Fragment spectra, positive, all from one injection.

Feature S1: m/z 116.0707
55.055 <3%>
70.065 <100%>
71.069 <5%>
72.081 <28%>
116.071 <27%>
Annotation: Ion formula C5H10NO2+; adduct and structure open. Possibly formed in the source. Elutes at 15 s.
Fragment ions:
  70.065 = C4H8N+ loss of CH2O2
  72.081 = C4H10N+ loss of CO2
  116.071 = precursor

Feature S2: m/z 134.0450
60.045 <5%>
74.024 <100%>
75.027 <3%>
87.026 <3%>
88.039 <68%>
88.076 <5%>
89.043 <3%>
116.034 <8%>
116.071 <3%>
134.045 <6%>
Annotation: Level 2: Aspartic acid | C4H7NO4 | [M+H]+ | NC(CC(=O)O)C(=O)O Isomers are not excluded. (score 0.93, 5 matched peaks). Elutes at 17 s.
Fragment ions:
  74.024 = C2H4NO2+ loss of C2H4O2
  88.039 = C3H6NO2+ loss of CH2O2
  116.034 = C4H6NO3+ loss of H2O
  134.045 = precursor

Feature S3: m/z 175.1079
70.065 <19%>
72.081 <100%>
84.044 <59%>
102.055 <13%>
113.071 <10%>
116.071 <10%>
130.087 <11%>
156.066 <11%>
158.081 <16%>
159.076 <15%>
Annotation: C7H15N2O3+; most likely C7H14N2O3 as [M+H]+. No structure assigned. Elutes at 19 s.
Fragment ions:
  70.065 = C4H8N+ loss of C3H7NO3
  72.081 = C4H10N+ loss of C3H5NO3
  84.044 = C4H6NO+ loss of C3H9NO2
  102.055 = C4H8NO2+ loss of C3H7NO
  113.071 = C5H9N2O+ loss of C2H6O2
  116.071 = C5H10NO2+ loss of C2H5NO
  130.087 = C6H12NO2+ loss of CH3NO
  158.081 = C7H12NO3+ loss of NH3
  159.076 = C6H11N2O3+ loss of CH4
